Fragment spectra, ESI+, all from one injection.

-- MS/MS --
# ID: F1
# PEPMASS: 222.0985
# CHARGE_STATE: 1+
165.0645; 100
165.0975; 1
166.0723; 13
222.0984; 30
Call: Likely formula C9H11N5O2 ([M+H]+, ion C9H12N5O2+). Likely class: Pteridines and derivatives. It comes off at 2.4 min.
Possible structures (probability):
  Isosepiapterin, CCC(=O)C1=Nc2c([nH]c(N)nc2=O)NC1 as [M+H]+: 0.41
  Dihydrobiopterin, CC(O)C(O)C1=Nc2c([nH]c(N)nc2=O)NC1 as [M+H-H2O]+: 0.03
  something else: 0.56

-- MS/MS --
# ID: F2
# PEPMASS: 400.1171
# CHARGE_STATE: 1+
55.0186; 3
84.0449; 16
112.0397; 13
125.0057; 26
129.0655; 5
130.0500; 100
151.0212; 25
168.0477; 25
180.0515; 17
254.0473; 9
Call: Peaks explained: 151.0212 C8H7OS+, 130.0500 C5H8NO3+, 125.0057 C6H5OS+. Likely formula C16H21N3O7S ([M+H]+, ion C16H22N3O7S+). Likely class: Carboxylic acids and derivatives. It comes off at 2.3 min.
Possible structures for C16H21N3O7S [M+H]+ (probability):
  NC(CCC(=O)NC(CSc1ccc(O)cc1)C(=O)NCC(=O)O)C(=O)O (in silico): 0.12
  NC(CCC(=O)NC(CSc1ccccc1O)C(=O)NCC(=O)O)C(=O)O (in silico): 0.07
  NC(CCC(=O)NC(CSc1cccc(O)c1)C(=O)NCC(=O)O)C(=O)O (in silico): 0.03
  something else: 0.78

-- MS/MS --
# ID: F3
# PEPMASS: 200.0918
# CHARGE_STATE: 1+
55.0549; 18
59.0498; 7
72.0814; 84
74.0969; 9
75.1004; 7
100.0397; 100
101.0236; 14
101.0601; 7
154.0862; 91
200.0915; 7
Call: Composition C9H14NO4+; not identified further. Likely class: Carboxylic acids and derivatives. It comes off at 2.2 min.

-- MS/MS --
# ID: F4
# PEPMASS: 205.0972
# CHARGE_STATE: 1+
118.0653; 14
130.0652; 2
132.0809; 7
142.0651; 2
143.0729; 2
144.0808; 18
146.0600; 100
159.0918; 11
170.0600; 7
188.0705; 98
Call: Tryptophan, C11H12N2O2, [M+H]+, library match (level 2). SMILES NC(Cc1c[nH]c2ccccc12)C(=O)O Ambiguous: O=C(O)CNCc1c[nH]c2ccccc12 fits too. Compound class: Organoheterocyclic compounds > Indoles and derivatives. It comes off at 1.6 min.

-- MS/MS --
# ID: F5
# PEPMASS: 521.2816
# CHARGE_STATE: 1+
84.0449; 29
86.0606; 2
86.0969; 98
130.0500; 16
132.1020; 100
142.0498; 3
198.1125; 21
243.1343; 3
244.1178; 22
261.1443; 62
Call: Fragment formulas: 132.1020 C6H14NO2+, 86.0969 C5H12N+. Composition C22H41N4O10+; not identified further. Likely class: Carboxylic acids and derivatives. It comes off at 1.7 min.

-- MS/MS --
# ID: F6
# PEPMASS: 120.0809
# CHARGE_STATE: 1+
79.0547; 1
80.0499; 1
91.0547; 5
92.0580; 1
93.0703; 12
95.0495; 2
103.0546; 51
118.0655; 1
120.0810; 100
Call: Composition C8H10N+; not identified further. May be an in-source fragment. It comes off at 2.4 min.

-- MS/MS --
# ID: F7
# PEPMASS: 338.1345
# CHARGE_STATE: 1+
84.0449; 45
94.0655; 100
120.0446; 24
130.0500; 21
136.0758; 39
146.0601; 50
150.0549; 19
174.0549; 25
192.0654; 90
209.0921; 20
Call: Fragments: 192.0654 C10H10NO3+, 94.0655 C6H8N+. Likely formula C15H19N3O6 ([M+H]+, ion C15H20N3O6+). Likely class: Carboxylic acids and derivatives. It comes off at 2.2 min.
Possible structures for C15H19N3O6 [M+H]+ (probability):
  Nc1ccccc1C(=O)CC(NC(=O)CCC(N)C(=O)O)C(=O)O (in silico): 0.20
  something else: 0.80

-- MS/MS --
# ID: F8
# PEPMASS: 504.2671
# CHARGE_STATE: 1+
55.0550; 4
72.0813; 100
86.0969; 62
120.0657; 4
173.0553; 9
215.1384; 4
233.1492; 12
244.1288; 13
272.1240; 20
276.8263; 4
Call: Peaks explained: 272.1240 C11H18N3O5+, 244.1288 C10H18N3O4+, 233.1492 C10H21N2O4+, 173.0553 C6H9N2O4+, 86.0969 C5H12N+, 72.0813 C4H10N+. Likely formula C21H37N5O9 ([M+H]+, ion C21H38N5O9+). It comes off at 2.0 min.

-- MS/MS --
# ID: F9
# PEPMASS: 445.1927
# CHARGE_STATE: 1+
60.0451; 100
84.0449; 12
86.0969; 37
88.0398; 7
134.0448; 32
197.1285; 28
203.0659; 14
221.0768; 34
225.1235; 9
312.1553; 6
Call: Likely formula C18H28N4O9 ([M+H]+, ion C18H29N4O9+). Likely class: Polypeptides. It comes off at 2.6 min.
Possible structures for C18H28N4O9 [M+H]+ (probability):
  CC(C)CC(NC(=O)C1CCC(=O)N1)C(=O)NC(CO)C(=O)NC(CC(=O)O)C(=O)O (in silico): 0.17
  CCC(C)C(NC(=O)C1CCC(=O)N1)C(=O)NC(CO)C(=O)NC(CC(=O)O)C(=O)O (in silico): 0.03
  something else: 0.80

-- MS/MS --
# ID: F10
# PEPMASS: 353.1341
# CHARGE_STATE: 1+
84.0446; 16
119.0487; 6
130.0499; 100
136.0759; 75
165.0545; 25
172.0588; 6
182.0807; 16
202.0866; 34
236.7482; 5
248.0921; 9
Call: Fragment formulas: 202.0866 C12H12NO2+, 165.0545 C9H9O3+, 136.0759 C8H10NO+, 130.0499 C5H8NO3+. Likely formula C16H20N2O7 ([M+H]+, ion C16H21N2O7+). It comes off at 2.5 min.
Possible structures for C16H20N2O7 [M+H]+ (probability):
  CC(=O)NC(CCC(=O)NC(Cc1ccc(O)cc1)C(=O)O)C(=O)O (in silico): 0.21
  something else: 0.79

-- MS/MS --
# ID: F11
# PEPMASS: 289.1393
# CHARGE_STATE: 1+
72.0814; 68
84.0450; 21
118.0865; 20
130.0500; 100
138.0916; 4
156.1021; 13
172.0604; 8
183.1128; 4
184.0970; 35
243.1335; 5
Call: Likely formula C12H20N2O6 ([M+H]+, ion C12H21N2O6+). Likely class: Carboxylic acids and derivatives. It comes off at 2.2 min.
Possible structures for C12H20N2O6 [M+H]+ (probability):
  CC(=O)NC(CCC(=O)NC(C(=O)O)C(C)C)C(=O)O (in silico): 0.22
  something else: 0.78

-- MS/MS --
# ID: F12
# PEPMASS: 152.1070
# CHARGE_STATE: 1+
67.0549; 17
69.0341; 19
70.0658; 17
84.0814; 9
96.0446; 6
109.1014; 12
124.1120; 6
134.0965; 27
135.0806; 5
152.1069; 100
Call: Composition C9H14NO+; not identified further. It comes off at 1.8 min.

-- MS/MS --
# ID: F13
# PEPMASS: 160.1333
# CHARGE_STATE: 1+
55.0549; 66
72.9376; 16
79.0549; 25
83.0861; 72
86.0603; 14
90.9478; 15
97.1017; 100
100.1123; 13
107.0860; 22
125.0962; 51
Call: Main product ions: 97.1017 C7H13+, 83.0861 C6H11+. Composition C8H18NO2+; not identified further. It comes off at 2.6 min.

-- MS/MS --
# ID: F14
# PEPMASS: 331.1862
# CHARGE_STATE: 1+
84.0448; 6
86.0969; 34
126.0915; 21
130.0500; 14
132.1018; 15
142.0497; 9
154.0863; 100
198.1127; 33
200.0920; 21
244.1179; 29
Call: Likely formula C15H26N2O6 ([M+H]+, ion C15H27N2O6+). Likely class: Carboxylic acids and derivatives. It comes off at 2.6 min.

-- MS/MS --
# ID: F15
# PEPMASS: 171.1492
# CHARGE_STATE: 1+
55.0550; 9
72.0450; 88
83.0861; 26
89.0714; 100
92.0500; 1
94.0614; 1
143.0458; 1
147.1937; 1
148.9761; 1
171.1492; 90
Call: Likely formula C9H18N2O ([M+H]+, ion C9H19N2O+). It comes off at 2.0 min.
Possible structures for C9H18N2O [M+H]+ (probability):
  3-Cyclohexyl-1,1-dimethylurea, CN(C)C(=O)NC1CCCCC1: 0.28
  something else: 0.72

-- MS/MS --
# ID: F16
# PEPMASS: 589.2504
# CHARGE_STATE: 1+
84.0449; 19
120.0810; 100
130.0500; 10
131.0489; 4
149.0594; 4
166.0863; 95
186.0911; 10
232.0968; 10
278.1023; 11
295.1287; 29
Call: Composition C28H37N4O10+; not identified further. Likely class: Carboxylic acids and derivatives. It comes off at 2.3 min.
Possible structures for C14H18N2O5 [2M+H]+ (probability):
  Glutamylphenylalanine, NC(CCC(=O)NC(Cc1ccccc1)C(=O)O)C(=O)O: 0.30
  something else: 0.70

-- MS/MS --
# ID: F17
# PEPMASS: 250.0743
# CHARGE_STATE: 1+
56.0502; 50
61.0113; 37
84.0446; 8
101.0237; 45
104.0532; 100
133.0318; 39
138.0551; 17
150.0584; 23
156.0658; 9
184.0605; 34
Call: Assigned ions: 133.0318 C5H9O2S+, 104.0532 C4H10NS+, 101.0237 C4H5O3+, 56.0502 C3H6N+. Likely formula C9H15NO5S ([M+H]+, ion C9H16NO5S+). It comes off at 2.3 min.
Possible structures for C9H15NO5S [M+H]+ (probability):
  N-succinyl methionine, CSCCC(NC(=O)CCC(=O)O)C(=O)O: 0.59
  something else: 0.41

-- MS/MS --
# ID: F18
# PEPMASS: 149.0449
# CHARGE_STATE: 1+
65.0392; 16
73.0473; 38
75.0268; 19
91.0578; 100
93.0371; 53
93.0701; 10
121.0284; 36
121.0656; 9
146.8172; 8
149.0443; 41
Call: No confident match or formula. It comes off at 2.6 min.

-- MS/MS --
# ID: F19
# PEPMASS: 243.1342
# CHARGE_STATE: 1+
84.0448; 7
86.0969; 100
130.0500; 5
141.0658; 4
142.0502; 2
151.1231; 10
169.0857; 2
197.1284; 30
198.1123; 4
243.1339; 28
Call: Peaks explained: 197.1284 C10H17N2O2+, 151.1231 C9H15N2+, 86.0969 C5H12N+. Likely formula C11H18N2O4 ([M+H]+, ion C11H19N2O4+). Likely class: Carboxylic acids and derivatives. It comes off at 1.8 min.

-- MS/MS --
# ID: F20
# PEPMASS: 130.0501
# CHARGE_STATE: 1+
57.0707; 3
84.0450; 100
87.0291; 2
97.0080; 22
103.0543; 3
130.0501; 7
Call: Composition C5H8NO3+; not identified further. May be an in-source fragment. It comes off at 2.3 min.

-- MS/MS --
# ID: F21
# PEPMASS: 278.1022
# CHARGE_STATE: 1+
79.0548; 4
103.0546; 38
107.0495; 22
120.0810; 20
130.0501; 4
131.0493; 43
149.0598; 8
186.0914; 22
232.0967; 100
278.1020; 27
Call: Fragment formulas: 232.0967 C13H14NO3+, 186.0914 C12H12NO+, 131.0493 C9H7O+, 120.0810 C8H10N+, 107.0495 C7H7O+, 103.0546 C8H7+. Likely formula C14H15NO5 ([M+H]+, ion C14H16NO5+). It comes off at 2.3 min.
Possible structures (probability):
  O=C(O)C1CCC(=O)N1C(Cc1ccccc1)C(=O)O as [M+H]+ (in silico): 0.17
  2-[[(1R)-1-carboxy-2-phenylethyl]amino]pentanedioic acid, O=C(O)CCC(NC(Cc1ccccc1)C(=O)O)C(=O)O as [M+H-H2O]+: 0.07
  O=C(O)C1CC(=O)N(C(Cc2ccccc2)C(=O)O)C1 as [M+H]+: 0.05
  CC(=CC(=O)O)C(=O)NC(Cc1ccccc1)C(=O)O as [M+H]+: 0.04
  something else: 0.67

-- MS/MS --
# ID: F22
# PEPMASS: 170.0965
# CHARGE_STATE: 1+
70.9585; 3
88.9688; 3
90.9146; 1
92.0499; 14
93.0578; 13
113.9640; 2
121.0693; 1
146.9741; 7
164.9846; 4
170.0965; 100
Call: Composition C12H12N+; not identified further. Likely class: Benzene and substituted derivatives. It comes off at 2.0 min.

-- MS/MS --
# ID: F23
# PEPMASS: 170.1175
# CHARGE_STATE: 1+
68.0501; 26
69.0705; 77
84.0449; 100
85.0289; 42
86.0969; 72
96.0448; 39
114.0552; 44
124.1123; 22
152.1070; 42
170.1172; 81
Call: Composition C9H16NO2+; not identified further. It comes off at 1.6 min.

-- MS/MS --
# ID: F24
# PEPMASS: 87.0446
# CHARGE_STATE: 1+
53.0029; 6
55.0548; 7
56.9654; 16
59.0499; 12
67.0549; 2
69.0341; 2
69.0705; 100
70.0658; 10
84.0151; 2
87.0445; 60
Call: Not annotated. It comes off at 1.8 min.

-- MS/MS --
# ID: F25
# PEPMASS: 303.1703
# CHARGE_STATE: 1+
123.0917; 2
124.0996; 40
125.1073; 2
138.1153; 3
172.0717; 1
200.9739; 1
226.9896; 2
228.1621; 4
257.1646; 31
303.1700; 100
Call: Assigned ions: 257.1646 C16H21N2O+, 125.1073 C7H13N2+, 123.0917 C7H11N2+. Composition C17H23N2O3+; not identified further. It comes off at 2.0 min.

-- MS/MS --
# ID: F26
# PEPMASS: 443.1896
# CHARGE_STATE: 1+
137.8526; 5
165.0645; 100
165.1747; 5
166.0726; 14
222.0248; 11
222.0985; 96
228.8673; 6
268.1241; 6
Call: Unknown. It comes off at 2.4 min.

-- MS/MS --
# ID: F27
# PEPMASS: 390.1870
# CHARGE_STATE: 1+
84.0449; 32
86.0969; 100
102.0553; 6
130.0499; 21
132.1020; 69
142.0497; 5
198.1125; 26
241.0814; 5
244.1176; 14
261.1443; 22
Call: Likely formula C16H27N3O8 ([M+H]+, ion C16H28N3O8+). Likely class: Carboxylic acids and derivatives. It comes off at 2.4 min.
Possible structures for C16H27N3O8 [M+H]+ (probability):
  CC(C)CC(NC(=O)CCC(NC(=O)CCC(N)C(=O)O)C(=O)O)C(=O)O (in silico): 0.19
  something else: 0.81

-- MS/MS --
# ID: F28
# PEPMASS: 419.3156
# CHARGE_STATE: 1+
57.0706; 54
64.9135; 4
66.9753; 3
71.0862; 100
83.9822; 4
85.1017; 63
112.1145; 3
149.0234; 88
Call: Unknown. It comes off at 2.4 min.

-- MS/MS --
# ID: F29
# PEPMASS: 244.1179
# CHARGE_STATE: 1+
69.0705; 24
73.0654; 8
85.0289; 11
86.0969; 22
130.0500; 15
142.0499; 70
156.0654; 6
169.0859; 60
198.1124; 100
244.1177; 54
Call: Main product ions: 198.1124 C10H16NO3+, 142.0499 C6H8NO3+. Composition C11H18NO5+; not identified further. Likely class: Carboxylic acids and derivatives. It comes off at 1.7 min.

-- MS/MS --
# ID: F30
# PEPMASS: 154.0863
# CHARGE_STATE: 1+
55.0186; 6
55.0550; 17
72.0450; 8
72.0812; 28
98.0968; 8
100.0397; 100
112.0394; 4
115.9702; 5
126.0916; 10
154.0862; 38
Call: Composition C8H12NO2+; not identified further. It comes off at 2.1 min.
Possible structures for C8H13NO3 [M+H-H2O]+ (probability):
  4-(but-1-enylamino)-4-oxobutanoic acid, CCC=CNC(=O)CCC(=O)O: 0.13
  1-(1-hydroxy-2-methylpropan-2-yl)pyrrolidine-2,5-dione, CC(C)(CO)N1C(=O)CCC1=O: 0.03
  something else: 0.84

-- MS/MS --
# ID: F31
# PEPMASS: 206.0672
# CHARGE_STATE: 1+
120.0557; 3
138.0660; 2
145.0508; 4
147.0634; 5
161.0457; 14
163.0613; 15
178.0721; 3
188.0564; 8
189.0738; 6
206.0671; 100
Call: Likely formula C8H7N5O2 ([M+H]+, ion C8H8N5O2+). Likely class: Pteridines and derivatives. It comes off at 1.6 min.
Possible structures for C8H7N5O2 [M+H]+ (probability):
  6-acetyl-2-amino-3H-pteridin-4-one, CC(=O)c1cnc2nc(N)[nH]c(=O)c2n1: 0.23
  7-acetyl-2-amino-3H-pteridin-4-one, CC(=O)c1cnc2c(=O)[nH]c(N)nc2n1: 0.11
  fpreQ1, NC1=NC(=O)C2=C(CNC=O)C=NC2=N1: 0.11
  something else: 0.55

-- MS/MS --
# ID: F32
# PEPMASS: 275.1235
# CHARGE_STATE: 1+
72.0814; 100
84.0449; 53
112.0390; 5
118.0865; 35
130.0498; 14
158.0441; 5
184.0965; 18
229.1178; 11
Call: Likely formula C11H18N2O6 ([M+H]+, ion C11H19N2O6+). It comes off at 2.1 min.
Possible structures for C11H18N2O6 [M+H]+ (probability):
  CC(C)C(NC(=O)CCC(NC=O)C(=O)O)C(=O)O (in silico): 0.19
  something else: 0.81

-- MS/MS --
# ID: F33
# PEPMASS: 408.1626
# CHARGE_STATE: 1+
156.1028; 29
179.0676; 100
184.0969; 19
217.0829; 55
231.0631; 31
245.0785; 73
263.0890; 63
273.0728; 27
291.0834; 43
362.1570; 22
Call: Unassigned. It comes off at 2.2 min.

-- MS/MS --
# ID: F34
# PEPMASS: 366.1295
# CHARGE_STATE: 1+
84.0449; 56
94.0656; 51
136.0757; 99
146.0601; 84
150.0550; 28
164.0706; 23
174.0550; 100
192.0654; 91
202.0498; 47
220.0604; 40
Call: Likely formula C16H19N3O7 ([M+H]+, ion C16H20N3O7+). Likely class: Carboxylic acids and derivatives. It comes off at 2.2 min.
Possible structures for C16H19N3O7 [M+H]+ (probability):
  NC(CCC(=O)NC(CC(=O)c1ccccc1NC=O)C(=O)O)C(=O)O (in silico): 0.15
  something else: 0.85

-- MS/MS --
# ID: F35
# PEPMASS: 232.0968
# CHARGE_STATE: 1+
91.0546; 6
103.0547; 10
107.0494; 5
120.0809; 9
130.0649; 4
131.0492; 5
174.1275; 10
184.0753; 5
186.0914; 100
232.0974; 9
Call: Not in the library, but it fragments like 3-phenyl-2-pyrrolylpropanoic acid (O=C(O)C(Cc1ccccc1)n1cccc1) offset by +15.9949 = +O. (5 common, 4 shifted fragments) That gives C13H13NO3 ([M+H]+). The link is tentative. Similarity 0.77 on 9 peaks. It comes off at 2.4 min.

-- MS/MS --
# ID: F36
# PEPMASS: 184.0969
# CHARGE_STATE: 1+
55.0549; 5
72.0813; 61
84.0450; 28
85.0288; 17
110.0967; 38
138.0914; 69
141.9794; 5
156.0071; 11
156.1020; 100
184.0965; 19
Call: Composition C9H14NO3+; not identified further. Likely class: Carboxylic acids and derivatives. It comes off at 2.6 min.

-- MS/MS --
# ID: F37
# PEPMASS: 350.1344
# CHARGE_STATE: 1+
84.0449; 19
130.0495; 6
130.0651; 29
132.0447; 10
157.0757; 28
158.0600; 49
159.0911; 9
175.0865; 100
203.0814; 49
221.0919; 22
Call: Fragments: 203.0814 C11H11N2O2+, 175.0865 C10H11N2O+, 158.0600 C10H8NO+, 130.0651 C9H8N+. Likely formula C16H19N3O6 ([M+H]+, ion C16H20N3O6+). Likely class: Carboxylic acids and derivatives. It comes off at 1.7 min.
Possible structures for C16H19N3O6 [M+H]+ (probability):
  NC(CCC(=O)NC(CC1C(=O)Nc2ccccc21)C(=O)O)C(=O)O (in silico): 0.14
  something else: 0.86

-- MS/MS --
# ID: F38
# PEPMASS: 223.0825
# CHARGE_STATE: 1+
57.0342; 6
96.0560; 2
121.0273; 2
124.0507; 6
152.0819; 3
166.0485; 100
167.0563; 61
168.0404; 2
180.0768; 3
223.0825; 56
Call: Composition C9H11N4O3+; not identified further. Likely class: Pteridines and derivatives. It comes off at 2.2 min.

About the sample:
Organism or sample type: Synechococcus elongatus
Instrument: Q Exactive HF
Preparation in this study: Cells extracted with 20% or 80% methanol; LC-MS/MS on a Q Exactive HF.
Extract: 20% methanol
Strain: PCC 7942
Genotype: wild type
Project: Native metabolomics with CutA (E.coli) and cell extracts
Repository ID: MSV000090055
